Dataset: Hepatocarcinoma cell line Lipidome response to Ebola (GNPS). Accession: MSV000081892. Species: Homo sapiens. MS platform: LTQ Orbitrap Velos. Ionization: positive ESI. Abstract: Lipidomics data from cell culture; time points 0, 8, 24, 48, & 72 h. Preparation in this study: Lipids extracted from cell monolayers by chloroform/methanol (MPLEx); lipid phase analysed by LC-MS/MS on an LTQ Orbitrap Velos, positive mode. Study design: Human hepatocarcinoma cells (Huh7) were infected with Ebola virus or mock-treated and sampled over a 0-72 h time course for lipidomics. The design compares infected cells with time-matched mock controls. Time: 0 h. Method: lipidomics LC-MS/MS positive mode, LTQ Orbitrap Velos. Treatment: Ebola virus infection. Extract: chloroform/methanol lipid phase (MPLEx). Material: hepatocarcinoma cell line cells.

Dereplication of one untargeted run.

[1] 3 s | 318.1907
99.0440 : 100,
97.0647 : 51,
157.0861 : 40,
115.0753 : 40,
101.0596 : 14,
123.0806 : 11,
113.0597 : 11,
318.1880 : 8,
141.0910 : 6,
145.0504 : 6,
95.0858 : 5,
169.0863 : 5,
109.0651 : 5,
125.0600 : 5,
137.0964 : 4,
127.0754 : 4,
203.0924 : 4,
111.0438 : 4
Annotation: Likely formula C15H24O6 ([M+NH4]+, ion C15H28NO6+).
Fragment ions: 95.0858 = C7H11+ | 97.0647 = C6H9O+ | 99.0440 = C5H7O2+ | 101.0596 = C5H9O2+ | 109.0651 = C7H9O+ | 111.0438 = C6H7O2+ | 113.0597 = C6H9O2+ | 115.0753 = C6H11O2+ | 123.0806 = C8H11O+ | 125.0600 = C7H9O2+ | 127.0754 = C7H11O2+ | 137.0964 = C9H13O+ | 141.0910 = C8H13O2+ | 145.0504 = C6H9O4+ | 157.0861 = C8H13O3+ | 169.0863 = C9H13O3+ | 203.0924 = C9H15O5+ | 318.1880 = precursor

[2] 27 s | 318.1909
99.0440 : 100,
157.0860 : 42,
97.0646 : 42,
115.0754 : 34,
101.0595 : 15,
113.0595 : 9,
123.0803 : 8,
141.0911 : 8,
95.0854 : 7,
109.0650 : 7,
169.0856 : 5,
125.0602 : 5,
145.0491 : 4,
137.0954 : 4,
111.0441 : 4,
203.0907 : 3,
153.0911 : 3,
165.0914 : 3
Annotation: Likely formula C15H24O6 ([M+NH4]+, ion C15H28NO6+).
Fragment ions: 95.0854 = C7H11+ | 97.0646 = C6H9O+ | 99.0440 = C5H7O2+ | 101.0595 = C5H9O2+ | 109.0650 = C7H9O+ | 113.0595 = C6H9O2+ | 115.0754 = C6H11O2+ | 123.0803 = C8H11O+ | 125.0602 = C7H9O2+ | 137.0954 = C9H13O+ | 141.0911 = C8H13O2+ | 145.0491 = C6H9O4+ | 157.0860 = C8H13O3+ | 169.0856 = C9H13O3+

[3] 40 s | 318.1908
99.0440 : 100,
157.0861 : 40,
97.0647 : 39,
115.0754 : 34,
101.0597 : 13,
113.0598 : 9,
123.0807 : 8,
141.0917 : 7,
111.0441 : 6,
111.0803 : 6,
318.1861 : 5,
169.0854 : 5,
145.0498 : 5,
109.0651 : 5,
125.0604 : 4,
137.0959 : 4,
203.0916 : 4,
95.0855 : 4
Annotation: Ion formula C15H28NO6+; adduct and structure open.
Fragment ions: 97.0647 = C6H9O+ | 99.0440 = C5H7O2+ | 101.0597 = C5H9O2+ | 109.0651 = C7H9O+ | 111.0441 = C6H7O2+ | 111.0803 = C7H11O+ | 113.0598 = C6H9O2+ | 115.0754 = C6H11O2+ | 123.0807 = C8H11O+ | 125.0604 = C7H9O2+ | 137.0959 = C9H13O+ | 141.0917 = C8H13O2+ | 145.0498 = C6H9O4+ | 157.0861 = C8H13O3+ | 169.0854 = C9H13O3+ | 203.0916 = C9H15O5+

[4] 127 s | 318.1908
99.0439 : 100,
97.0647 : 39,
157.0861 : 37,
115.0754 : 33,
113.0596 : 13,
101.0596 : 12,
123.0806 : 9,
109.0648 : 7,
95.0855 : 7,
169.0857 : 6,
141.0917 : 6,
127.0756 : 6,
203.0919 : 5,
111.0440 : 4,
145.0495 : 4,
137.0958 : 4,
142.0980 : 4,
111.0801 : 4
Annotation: Likely formula C15H24O6 ([M+NH4]+, ion C15H28NO6+).
Fragment ions: 95.0855 = C7H11+ | 97.0647 = C6H9O+ | 99.0439 = C5H7O2+ | 101.0596 = C5H9O2+ | 109.0648 = C7H9O+ | 111.0440 = C6H7O2+ | 113.0596 = C6H9O2+ | 115.0754 = C6H11O2+ | 123.0806 = C8H11O+ | 127.0756 = C7H11O2+ | 137.0958 = C9H13O+ | 141.0917 = C8H13O2+ | 145.0495 = C6H9O4+ | 157.0861 = C8H13O3+ | 169.0857 = C9H13O3+ | 203.0919 = C9H15O5+

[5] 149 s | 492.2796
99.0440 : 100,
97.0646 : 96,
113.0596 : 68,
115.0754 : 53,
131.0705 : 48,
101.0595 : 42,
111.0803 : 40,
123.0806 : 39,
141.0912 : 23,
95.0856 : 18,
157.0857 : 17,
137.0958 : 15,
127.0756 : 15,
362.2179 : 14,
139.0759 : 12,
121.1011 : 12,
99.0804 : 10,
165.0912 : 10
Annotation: Ion formula C23H42NO10+; adduct and structure open.
Fragment ions: 95.0856 = C7H11+ | 97.0646 = C6H9O+ | 99.0440 = C5H7O2+ | 99.0804 = C6H11O+ | 101.0595 = C5H9O2+ | 111.0803 = C7H11O+ | 113.0596 = C6H9O2+ | 115.0754 = C6H11O2+ | 121.1011 = C9H13+ | 123.0806 = C8H11O+ | 127.0756 = C7H11O2+ | 131.0705 = C6H11O3+ | 137.0958 = C9H13O+ | 139.0759 = C8H11O2+ | 141.0912 = C8H13O2+ | 157.0857 = C8H13O3+ | 165.0912 = C10H13O2+ | 362.2179 = C17H32NO7+

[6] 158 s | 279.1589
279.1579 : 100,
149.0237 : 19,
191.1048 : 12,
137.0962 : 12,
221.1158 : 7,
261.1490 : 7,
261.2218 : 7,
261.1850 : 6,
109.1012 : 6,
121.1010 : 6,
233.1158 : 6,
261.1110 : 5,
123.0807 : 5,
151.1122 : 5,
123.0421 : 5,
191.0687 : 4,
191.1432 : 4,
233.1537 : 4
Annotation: Ion formula C16H23O4+; adduct and structure open.
Fragment ions: 109.1012 = C8H13+ | 121.1010 = C9H13+ | 123.0807 = C8H11O+ | 137.0962 = C9H13O+ | 149.0237 = C8H5O3+ | 151.1122 = C10H15O+ | 191.1432 = C13H19O+ | 233.1537 = C15H21O2+ | 261.1490 = C16H21O3+ | 279.1579 = precursor

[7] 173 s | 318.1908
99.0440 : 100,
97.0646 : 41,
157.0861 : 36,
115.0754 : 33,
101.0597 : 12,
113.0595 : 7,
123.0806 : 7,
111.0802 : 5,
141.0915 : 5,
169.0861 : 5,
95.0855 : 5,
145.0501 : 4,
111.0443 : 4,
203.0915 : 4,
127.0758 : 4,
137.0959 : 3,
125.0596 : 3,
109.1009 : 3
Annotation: Ion formula C15H28NO6+; adduct and structure open.
Fragment ions: 95.0855 = C7H11+ | 97.0646 = C6H9O+ | 99.0440 = C5H7O2+ | 101.0597 = C5H9O2+ | 111.0802 = C7H11O+ | 113.0595 = C6H9O2+ | 115.0754 = C6H11O2+ | 123.0806 = C8H11O+ | 141.0915 = C8H13O2+ | 157.0861 = C8H13O3+ | 169.0861 = C9H13O3+

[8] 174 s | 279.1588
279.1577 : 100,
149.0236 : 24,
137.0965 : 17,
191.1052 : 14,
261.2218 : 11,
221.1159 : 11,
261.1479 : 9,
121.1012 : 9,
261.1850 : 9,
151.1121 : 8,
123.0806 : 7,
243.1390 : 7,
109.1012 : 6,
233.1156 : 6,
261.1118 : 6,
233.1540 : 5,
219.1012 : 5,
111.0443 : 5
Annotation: Ion formula C16H23O4+; adduct and structure open.
Fragment ions: 109.1012 = C8H13+ | 111.0443 = C6H7O2+ | 121.1012 = C9H13+ | 123.0806 = C8H11O+ | 137.0965 = C9H13O+ | 149.0236 = C8H5O3+ | 151.1121 = C10H15O+ | 219.1012 = C13H15O3+ | 233.1540 = C15H21O2+ | 243.1390 = C16H19O2+ | 261.1479 = C16H21O3+ | 279.1577 = precursor

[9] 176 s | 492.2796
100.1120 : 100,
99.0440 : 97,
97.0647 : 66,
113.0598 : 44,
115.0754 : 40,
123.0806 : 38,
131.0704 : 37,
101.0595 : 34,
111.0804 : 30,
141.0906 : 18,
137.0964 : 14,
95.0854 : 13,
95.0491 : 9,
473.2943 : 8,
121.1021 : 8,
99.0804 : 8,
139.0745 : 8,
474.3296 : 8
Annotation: Ion formula C23H42NO10+; adduct and structure open.
Fragment ions: 95.0491 = C6H7O+ | 95.0854 = C7H11+ | 97.0647 = C6H9O+ | 99.0440 = C5H7O2+ | 99.0804 = C6H11O+ | 101.0595 = C5H9O2+ | 111.0804 = C7H11O+ | 113.0598 = C6H9O2+ | 115.0754 = C6H11O2+ | 121.1021 = C9H13+ | 123.0806 = C8H11O+ | 131.0704 = C6H11O3+ | 137.0964 = C9H13O+ | 141.0906 = C8H13O2+

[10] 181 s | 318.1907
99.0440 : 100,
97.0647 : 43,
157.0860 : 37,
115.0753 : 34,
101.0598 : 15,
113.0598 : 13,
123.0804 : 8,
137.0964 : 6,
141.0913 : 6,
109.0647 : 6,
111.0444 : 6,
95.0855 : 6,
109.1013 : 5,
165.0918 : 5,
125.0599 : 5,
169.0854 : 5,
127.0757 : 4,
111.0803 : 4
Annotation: Ion formula C15H28NO6+; adduct and structure open.
Fragment ions: 95.0855 = C7H11+ | 97.0647 = C6H9O+ | 99.0440 = C5H7O2+ | 101.0598 = C5H9O2+ | 109.0647 = C7H9O+ | 109.1013 = C8H13+ | 111.0444 = C6H7O2+ | 113.0598 = C6H9O2+ | 115.0753 = C6H11O2+ | 123.0804 = C8H11O+ | 125.0599 = C7H9O2+ | 137.0964 = C9H13O+ | 141.0913 = C8H13O2+ | 157.0860 = C8H13O3+ | 165.0918 = C10H13O2+ | 169.0854 = C9H13O3+

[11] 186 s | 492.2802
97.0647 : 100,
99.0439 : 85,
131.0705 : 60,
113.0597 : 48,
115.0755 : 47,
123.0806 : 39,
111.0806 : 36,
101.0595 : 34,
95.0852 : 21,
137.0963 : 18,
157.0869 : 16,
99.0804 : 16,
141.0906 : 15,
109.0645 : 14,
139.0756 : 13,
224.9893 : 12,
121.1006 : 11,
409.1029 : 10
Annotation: Ion formula C23H42NO10+; adduct and structure open.
Fragment ions: 95.0852 = C7H11+ | 97.0647 = C6H9O+ | 99.0439 = C5H7O2+ | 99.0804 = C6H11O+ | 101.0595 = C5H9O2+ | 109.0645 = C7H9O+ | 111.0806 = C7H11O+ | 113.0597 = C6H9O2+ | 115.0755 = C6H11O2+ | 121.1006 = C9H13+ | 123.0806 = C8H11O+ | 131.0705 = C6H11O3+ | 137.0963 = C9H13O+ | 139.0756 = C8H11O2+ | 141.0906 = C8H13O2+ | 157.0869 = C8H13O3+

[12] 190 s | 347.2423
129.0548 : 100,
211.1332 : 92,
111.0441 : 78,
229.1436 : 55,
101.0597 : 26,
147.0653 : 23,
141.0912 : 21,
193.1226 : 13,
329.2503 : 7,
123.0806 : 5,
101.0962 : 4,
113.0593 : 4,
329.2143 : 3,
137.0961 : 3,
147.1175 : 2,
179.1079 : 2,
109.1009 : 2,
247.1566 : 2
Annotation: Likely formula C18H34O6 ([M+H]+, ion C18H35O6+). Likely class: Fatty Acyls.
Ranked candidates for C18H34O6 [M+H]+: bis(6-hydroxyhexyl) hexanedioate, O=C(CCCCC(=O)OCCCCCCO)OCCCCCCO 8% | bis(3-hydroxyhexyl) hexanedioate, CCCC(O)CCOC(=O)CCCCC(=O)OCCC(O)CCC 4% | bis(4-hydroxyhexyl) hexanedioate, CCC(O)CCCOC(=O)CCCCC(=O)OCCCC(O)CC 3% | other 85%
Fragment ions: 101.0597 = C5H9O2+ | 101.0962 = C6H13O+ | 111.0441 = C6H7O2+ | 123.0806 = C8H11O+ | 129.0548 = C6H9O3+ | 141.0912 = C8H13O2+ | 147.0653 = C6H11O4+ | 229.1436 = C12H21O4+

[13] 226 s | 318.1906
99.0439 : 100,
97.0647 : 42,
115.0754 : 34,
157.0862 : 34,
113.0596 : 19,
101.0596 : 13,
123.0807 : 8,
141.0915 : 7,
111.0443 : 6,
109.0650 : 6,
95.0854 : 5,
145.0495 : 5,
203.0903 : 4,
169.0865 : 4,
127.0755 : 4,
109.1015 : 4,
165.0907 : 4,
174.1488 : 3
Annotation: Likely formula C15H24O6 ([M+NH4]+, ion C15H28NO6+).
Fragment ions: 95.0854 = C7H11+ | 97.0647 = C6H9O+ | 99.0439 = C5H7O2+ | 101.0596 = C5H9O2+ | 109.0650 = C7H9O+ | 109.1015 = C8H13+ | 111.0443 = C6H7O2+ | 113.0596 = C6H9O2+ | 115.0754 = C6H11O2+ | 123.0807 = C8H11O+ | 127.0755 = C7H11O2+ | 141.0915 = C8H13O2+ | 145.0495 = C6H9O4+ | 157.0862 = C8H13O3+ | 169.0865 = C9H13O3+

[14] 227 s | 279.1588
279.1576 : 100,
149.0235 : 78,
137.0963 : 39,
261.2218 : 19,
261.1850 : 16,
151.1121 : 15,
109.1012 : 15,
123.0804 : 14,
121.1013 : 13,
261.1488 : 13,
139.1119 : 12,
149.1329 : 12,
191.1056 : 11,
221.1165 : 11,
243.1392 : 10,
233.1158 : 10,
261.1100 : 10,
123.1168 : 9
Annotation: Likely formula C16H22O4 ([M+H]+, ion C16H23O4+). Likely class: Benzene and substituted derivatives.
Ranked candidates for C16H22O4 [M+H]+: Dibutyl phthalate, CCCCOC(=O)c1ccccc1C(=O)OCCCC 30% | Diisobutyl phthalate, CC(C)COC(=O)c1ccccc1C(=O)OCC(C)C 7% | MEHP, CCCCC(CC)COC(=O)c1ccccc1C(=O)O 6% | Octyl hydrogen phthalate, CCCCCCCCOC(=O)c1ccccc1C(=O)O 5% | other 52%
Fragment ions: 109.1012 = C8H13+ | 121.1013 = C9H13+ | 123.0804 = C8H11O+ | 123.1168 = C9H15+ | 137.0963 = C9H13O+ | 139.1119 = C9H15O+ | 149.0235 = C8H5O3+ | 149.1329 = C11H17+ | 151.1121 = C10H15O+ | 221.1165 = C13H17O3+ | 243.1392 = C16H19O2+ | 261.1488 = C16H21O3+ | 279.1576 = precursor

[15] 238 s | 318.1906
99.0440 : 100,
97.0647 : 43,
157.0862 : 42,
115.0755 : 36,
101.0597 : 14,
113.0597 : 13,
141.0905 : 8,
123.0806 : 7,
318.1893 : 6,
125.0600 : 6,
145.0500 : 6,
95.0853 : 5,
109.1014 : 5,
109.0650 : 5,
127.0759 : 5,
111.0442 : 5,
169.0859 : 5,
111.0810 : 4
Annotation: Ion formula C15H28NO6+; adduct and structure open.
Fragment ions: 95.0853 = C7H11+ | 97.0647 = C6H9O+ | 99.0440 = C5H7O2+ | 101.0597 = C5H9O2+ | 109.0650 = C7H9O+ | 109.1014 = C8H13+ | 111.0442 = C6H7O2+ | 111.0810 = C7H11O+ | 113.0597 = C6H9O2+ | 115.0755 = C6H11O2+ | 123.0806 = C8H11O+ | 125.0600 = C7H9O2+ | 127.0759 = C7H11O2+ | 141.0905 = C8H13O2+ | 145.0500 = C6H9O4+ | 157.0862 = C8H13O3+ | 169.0859 = C9H13O3+ | 318.1893 = precursor

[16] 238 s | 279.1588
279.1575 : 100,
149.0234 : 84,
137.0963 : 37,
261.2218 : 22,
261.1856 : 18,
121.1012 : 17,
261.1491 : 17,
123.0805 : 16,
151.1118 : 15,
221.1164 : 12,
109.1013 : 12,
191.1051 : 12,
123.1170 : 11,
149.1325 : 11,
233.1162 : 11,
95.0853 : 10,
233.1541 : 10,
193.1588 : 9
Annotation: Likely formula C16H22O4 ([M+H]+, ion C16H23O4+). Likely class: Benzene and substituted derivatives.
Ranked candidates for C16H22O4 [M+H]+: Dibutyl phthalate, CCCCOC(=O)c1ccccc1C(=O)OCCCC 30% | Diisobutyl phthalate, CC(C)COC(=O)c1ccccc1C(=O)OCC(C)C 7% | MEHP, CCCCC(CC)COC(=O)c1ccccc1C(=O)O 6% | Octyl hydrogen phthalate, CCCCCCCCOC(=O)c1ccccc1C(=O)O 5% | other 52%
Fragment ions: 95.0853 = C7H11+ | 109.1013 = C8H13+ | 121.1012 = C9H13+ | 123.0805 = C8H11O+ | 123.1170 = C9H15+ | 137.0963 = C9H13O+ | 149.0234 = C8H5O3+ | 149.1325 = C11H17+ | 151.1118 = C10H15O+ | 193.1588 = C13H21O+ | 233.1541 = C15H21O2+ | 261.1491 = C16H21O3+ | 279.1575 = precursor

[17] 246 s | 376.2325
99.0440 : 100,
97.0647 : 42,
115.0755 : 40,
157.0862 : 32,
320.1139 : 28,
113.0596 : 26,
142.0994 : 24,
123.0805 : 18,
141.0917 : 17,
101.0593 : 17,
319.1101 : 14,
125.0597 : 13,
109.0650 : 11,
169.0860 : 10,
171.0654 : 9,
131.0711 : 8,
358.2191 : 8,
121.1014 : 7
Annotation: Likely formula C18H30O7 ([M+NH4]+, ion C18H34NO7+).
Fragment ions: 97.0647 = C6H9O+ | 99.0440 = C5H7O2+ | 101.0593 = C5H9O2+ | 109.0650 = C7H9O+ | 113.0596 = C6H9O2+ | 115.0755 = C6H11O2+ | 121.1014 = C9H13+ | 123.0805 = C8H11O+ | 125.0597 = C7H9O2+ | 131.0711 = C6H11O3+ | 141.0917 = C8H13O2+ | 157.0862 = C8H13O3+ | 169.0860 = C9H13O3+ | 171.0654 = C8H11O4+

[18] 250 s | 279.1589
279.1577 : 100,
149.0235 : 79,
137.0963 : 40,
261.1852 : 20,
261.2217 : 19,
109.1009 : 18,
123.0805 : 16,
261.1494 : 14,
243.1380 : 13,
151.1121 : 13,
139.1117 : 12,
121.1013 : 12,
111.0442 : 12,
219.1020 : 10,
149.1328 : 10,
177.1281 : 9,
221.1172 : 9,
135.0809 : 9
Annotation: Ion formula C16H23O4+; adduct and structure open. Likely class: Benzene and substituted derivatives.
Fragment ions: 109.1009 = C8H13+ | 111.0442 = C6H7O2+ | 121.1013 = C9H13+ | 123.0805 = C8H11O+ | 135.0809 = C9H11O+ | 137.0963 = C9H13O+ | 139.1117 = C9H15O+ | 149.0235 = C8H5O3+ | 149.1328 = C11H17+ | 151.1121 = C10H15O+ | 177.1281 = C12H17O+ | 219.1020 = C13H15O3+ | 221.1172 = C13H17O3+ | 243.1380 = C16H19O2+ | 261.1494 = C16H21O3+ | 279.1577 = precursor

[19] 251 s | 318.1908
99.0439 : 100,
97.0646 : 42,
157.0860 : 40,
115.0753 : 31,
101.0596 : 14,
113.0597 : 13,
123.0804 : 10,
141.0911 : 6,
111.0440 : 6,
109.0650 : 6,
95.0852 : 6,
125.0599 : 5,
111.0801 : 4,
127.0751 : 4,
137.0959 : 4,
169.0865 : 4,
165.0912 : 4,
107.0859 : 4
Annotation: Ion formula C15H28NO6+; adduct and structure open.
Fragment ions: 95.0852 = C7H11+ | 97.0646 = C6H9O+ | 99.0439 = C5H7O2+ | 101.0596 = C5H9O2+ | 109.0650 = C7H9O+ | 111.0440 = C6H7O2+ | 111.0801 = C7H11O+ | 113.0597 = C6H9O2+ | 115.0753 = C6H11O2+ | 123.0804 = C8H11O+ | 125.0599 = C7H9O2+ | 127.0751 = C7H11O2+ | 137.0959 = C9H13O+ | 141.0911 = C8H13O2+ | 157.0860 = C8H13O3+ | 165.0912 = C10H13O2+ | 169.0865 = C9H13O3+

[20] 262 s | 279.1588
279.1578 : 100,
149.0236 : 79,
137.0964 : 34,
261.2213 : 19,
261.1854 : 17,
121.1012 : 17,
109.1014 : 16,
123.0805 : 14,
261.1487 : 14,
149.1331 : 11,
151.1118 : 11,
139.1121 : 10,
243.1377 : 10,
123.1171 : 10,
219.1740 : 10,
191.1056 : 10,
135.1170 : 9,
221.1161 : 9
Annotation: Ion formula C16H23O4+; adduct and structure open. Likely class: Benzene and substituted derivatives.
Fragment ions: 109.1014 = C8H13+ | 121.1012 = C9H13+ | 123.0805 = C8H11O+ | 123.1171 = C9H15+ | 135.1170 = C10H15+ | 137.0964 = C9H13O+ | 139.1121 = C9H15O+ | 149.0236 = C8H5O3+ | 149.1331 = C11H17+ | 151.1118 = C10H15O+ | 243.1377 = C16H19O2+ | 261.1487 = C16H21O3+ | 279.1578 = precursor

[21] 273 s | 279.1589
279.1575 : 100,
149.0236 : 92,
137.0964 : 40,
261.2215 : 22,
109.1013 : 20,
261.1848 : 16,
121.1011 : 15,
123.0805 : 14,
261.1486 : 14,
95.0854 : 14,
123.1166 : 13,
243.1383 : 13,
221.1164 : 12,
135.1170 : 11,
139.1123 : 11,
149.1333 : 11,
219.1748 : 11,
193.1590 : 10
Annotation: Ion formula C16H23O4+; adduct and structure open. Likely class: Benzene and substituted derivatives.
Fragment ions: 95.0854 = C7H11+ | 109.1013 = C8H13+ | 121.1011 = C9H13+ | 123.0805 = C8H11O+ | 123.1166 = C9H15+ | 135.1170 = C10H15+ | 137.0964 = C9H13O+ | 139.1123 = C9H15O+ | 149.0236 = C8H5O3+ | 149.1333 = C11H17+ | 193.1590 = C13H21O+ | 243.1383 = C16H19O2+ | 261.1486 = C16H21O3+ | 279.1575 = precursor

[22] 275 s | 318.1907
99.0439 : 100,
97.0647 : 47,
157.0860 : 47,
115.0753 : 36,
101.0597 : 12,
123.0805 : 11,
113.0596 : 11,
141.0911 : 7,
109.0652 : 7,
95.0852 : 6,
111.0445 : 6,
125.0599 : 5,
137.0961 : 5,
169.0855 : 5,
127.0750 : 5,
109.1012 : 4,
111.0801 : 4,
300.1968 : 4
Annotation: Likely formula C15H24O6 ([M+NH4]+, ion C15H28NO6+).
Fragment ions: 95.0852 = C7H11+ | 97.0647 = C6H9O+ | 99.0439 = C5H7O2+ | 101.0597 = C5H9O2+ | 109.0652 = C7H9O+ | 109.1012 = C8H13+ | 111.0445 = C6H7O2+ | 111.0801 = C7H11O+ | 113.0596 = C6H9O2+ | 115.0753 = C6H11O2+ | 123.0805 = C8H11O+ | 125.0599 = C7H9O2+ | 127.0750 = C7H11O2+ | 137.0961 = C9H13O+ | 141.0911 = C8H13O2+ | 157.0860 = C8H13O3+ | 169.0855 = C9H13O3+

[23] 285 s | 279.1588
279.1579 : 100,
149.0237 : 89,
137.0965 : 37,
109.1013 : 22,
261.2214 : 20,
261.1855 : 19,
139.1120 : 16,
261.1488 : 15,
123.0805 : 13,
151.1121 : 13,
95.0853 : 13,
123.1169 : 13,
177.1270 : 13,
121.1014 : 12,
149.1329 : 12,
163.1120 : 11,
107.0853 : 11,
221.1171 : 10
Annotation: Ion formula C16H23O4+; adduct and structure open. Likely class: Benzene and substituted derivatives.
Fragment ions: 95.0853 = C7H11+ | 107.0853 = C8H11+ | 109.1013 = C8H13+ | 121.1014 = C9H13+ | 123.0805 = C8H11O+ | 123.1169 = C9H15+ | 137.0965 = C9H13O+ | 139.1120 = C9H15O+ | 149.0237 = C8H5O3+ | 149.1329 = C11H17+ | 151.1121 = C10H15O+ | 163.1120 = C11H15O+ | 177.1270 = C12H17O+ | 221.1171 = C13H17O3+ | 261.1488 = C16H21O3+ | 279.1579 = precursor

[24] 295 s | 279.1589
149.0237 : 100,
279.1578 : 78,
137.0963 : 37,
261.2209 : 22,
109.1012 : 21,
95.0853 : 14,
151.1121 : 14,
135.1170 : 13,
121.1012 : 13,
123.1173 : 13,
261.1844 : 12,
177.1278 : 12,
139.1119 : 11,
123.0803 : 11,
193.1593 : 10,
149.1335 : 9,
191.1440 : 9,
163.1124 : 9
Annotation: Likely formula C16H22O4 ([M+H]+, ion C16H23O4+). Likely class: Benzene and substituted derivatives.
Ranked candidates for C16H22O4 [M+H]+: Dibutyl phthalate, CCCCOC(=O)c1ccccc1C(=O)OCCCC 30% | Diisobutyl phthalate, CC(C)COC(=O)c1ccccc1C(=O)OCC(C)C 7% | MEHP, CCCCC(CC)COC(=O)c1ccccc1C(=O)O 6% | Octyl hydrogen phthalate, CCCCCCCCOC(=O)c1ccccc1C(=O)O 5% | other 52%
Fragment ions: 95.0853 = C7H11+ | 109.1012 = C8H13+ | 121.1012 = C9H13+ | 123.0803 = C8H11O+ | 123.1173 = C9H15+ | 135.1170 = C10H15+ | 137.0963 = C9H13O+ | 139.1119 = C9H15O+ | 149.0237 = C8H5O3+ | 149.1335 = C11H17+ | 151.1121 = C10H15O+ | 163.1124 = C11H15O+ | 177.1278 = C12H17O+ | 191.1440 = C13H19O+ | 193.1593 = C13H21O+ | 279.1578 = precursor

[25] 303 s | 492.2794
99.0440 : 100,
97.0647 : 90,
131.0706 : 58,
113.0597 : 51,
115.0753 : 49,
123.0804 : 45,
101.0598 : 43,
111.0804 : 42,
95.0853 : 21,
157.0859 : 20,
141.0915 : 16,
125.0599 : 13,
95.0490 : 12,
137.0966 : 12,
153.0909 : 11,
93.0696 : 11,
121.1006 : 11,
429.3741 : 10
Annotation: Ion formula C23H42NO10+; adduct and structure open.
Fragment ions: 93.0696 = C7H9+ | 95.0490 = C6H7O+ | 95.0853 = C7H11+ | 97.0647 = C6H9O+ | 99.0440 = C5H7O2+ | 101.0598 = C5H9O2+ | 111.0804 = C7H11O+ | 113.0597 = C6H9O2+ | 115.0753 = C6H11O2+ | 121.1006 = C9H13+ | 123.0804 = C8H11O+ | 125.0599 = C7H9O2+ | 131.0706 = C6H11O3+ | 137.0966 = C9H13O+ | 141.0915 = C8H13O2+ | 153.0909 = C9H13O2+ | 157.0859 = C8H13O3+

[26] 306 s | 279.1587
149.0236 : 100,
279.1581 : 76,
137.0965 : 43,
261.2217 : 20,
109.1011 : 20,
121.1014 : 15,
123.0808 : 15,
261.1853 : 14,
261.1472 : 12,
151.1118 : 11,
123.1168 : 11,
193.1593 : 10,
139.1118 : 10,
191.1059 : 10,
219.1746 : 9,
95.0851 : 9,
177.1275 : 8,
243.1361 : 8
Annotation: Likely formula C16H22O4 ([M+H]+, ion C16H23O4+). Likely class: Benzene and substituted derivatives.
Ranked candidates for C16H22O4 [M+H]+: Dibutyl phthalate, CCCCOC(=O)c1ccccc1C(=O)OCCCC 30% | Diisobutyl phthalate, CC(C)COC(=O)c1ccccc1C(=O)OCC(C)C 7% | MEHP, CCCCC(CC)COC(=O)c1ccccc1C(=O)O 6% | Octyl hydrogen phthalate, CCCCCCCCOC(=O)c1ccccc1C(=O)O 5% | other 52%
Fragment ions: 95.0851 = C7H11+ | 109.1011 = C8H13+ | 121.1014 = C9H13+ | 123.0808 = C8H11O+ | 123.1168 = C9H15+ | 137.0965 = C9H13O+ | 139.1118 = C9H15O+ | 149.0236 = C8H5O3+ | 151.1118 = C10H15O+ | 177.1275 = C12H17O+ | 191.1059 = C12H15O2+ | 193.1593 = C13H21O+ | 279.1581 = precursor

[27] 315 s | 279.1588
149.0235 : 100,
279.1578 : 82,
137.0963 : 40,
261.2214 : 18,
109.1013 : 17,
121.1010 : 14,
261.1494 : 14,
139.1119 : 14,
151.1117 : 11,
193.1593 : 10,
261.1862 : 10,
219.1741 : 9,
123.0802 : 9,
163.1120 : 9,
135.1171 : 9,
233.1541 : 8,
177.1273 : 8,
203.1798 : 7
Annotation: Ion formula C16H23O4+; adduct and structure open. Likely class: Benzene and substituted derivatives.
Fragment ions: 109.1013 = C8H13+ | 121.1010 = C9H13+ | 123.0802 = C8H11O+ | 135.1171 = C10H15+ | 137.0963 = C9H13O+ | 139.1119 = C9H15O+ | 149.0235 = C8H5O3+ | 151.1117 = C10H15O+ | 163.1120 = C11H15O+ | 177.1273 = C12H17O+ | 193.1593 = C13H21O+ | 233.1541 = C15H21O2+ | 261.1494 = C16H21O3+ | 279.1578 = precursor

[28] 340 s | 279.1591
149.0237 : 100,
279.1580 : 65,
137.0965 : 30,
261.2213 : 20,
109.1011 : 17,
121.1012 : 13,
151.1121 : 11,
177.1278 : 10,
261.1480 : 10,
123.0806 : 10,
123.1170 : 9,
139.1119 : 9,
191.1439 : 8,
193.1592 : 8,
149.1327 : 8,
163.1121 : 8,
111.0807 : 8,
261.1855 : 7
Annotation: Likely formula C16H22O4 ([M+H]+, ion C16H23O4+). Likely class: Benzene and substituted derivatives.
Ranked candidates for C16H22O4 [M+H]+: Dibutyl phthalate, CCCCOC(=O)c1ccccc1C(=O)OCCCC 30% | Diisobutyl phthalate, CC(C)COC(=O)c1ccccc1C(=O)OCC(C)C 7% | MEHP, CCCCC(CC)COC(=O)c1ccccc1C(=O)O 6% | Octyl hydrogen phthalate, CCCCCCCCOC(=O)c1ccccc1C(=O)O 5% | other 52%
Fragment ions: 109.1011 = C8H13+ | 111.0807 = C7H11O+ | 121.1012 = C9H13+ | 123.0806 = C8H11O+ | 123.1170 = C9H15+ | 137.0965 = C9H13O+ | 139.1119 = C9H15O+ | 149.0237 = C8H5O3+ | 149.1327 = C11H17+ | 151.1121 = C10H15O+ | 163.1121 = C11H15O+ | 177.1278 = C12H17O+ | 191.1439 = C13H19O+ | 193.1592 = C13H21O+ | 261.1480 = C16H21O3+ | 279.1580 = precursor

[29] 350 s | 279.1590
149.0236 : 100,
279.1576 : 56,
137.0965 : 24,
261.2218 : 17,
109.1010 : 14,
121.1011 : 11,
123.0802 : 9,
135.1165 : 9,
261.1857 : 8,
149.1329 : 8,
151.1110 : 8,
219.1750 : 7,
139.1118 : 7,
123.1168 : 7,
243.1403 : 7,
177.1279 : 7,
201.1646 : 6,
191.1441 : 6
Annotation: Likely formula C16H22O4 ([M+H]+, ion C16H23O4+). Likely class: Benzene and substituted derivatives.
Ranked candidates for C16H22O4 [M+H]+: Dibutyl phthalate, CCCCOC(=O)c1ccccc1C(=O)OCCCC 30% | Diisobutyl phthalate, CC(C)COC(=O)c1ccccc1C(=O)OCC(C)C 7% | MEHP, CCCCC(CC)COC(=O)c1ccccc1C(=O)O 6% | Octyl hydrogen phthalate, CCCCCCCCOC(=O)c1ccccc1C(=O)O 5% | other 52%
Fragment ions: 109.1010 = C8H13+ | 121.1011 = C9H13+ | 123.0802 = C8H11O+ | 123.1168 = C9H15+ | 135.1165 = C10H15+ | 137.0965 = C9H13O+ | 139.1118 = C9H15O+ | 149.0236 = C8H5O3+ | 149.1329 = C11H17+ | 151.1110 = C10H15O+ | 177.1279 = C12H17O+ | 191.1441 = C13H19O+ | 201.1646 = C15H21+ | 279.1576 = precursor
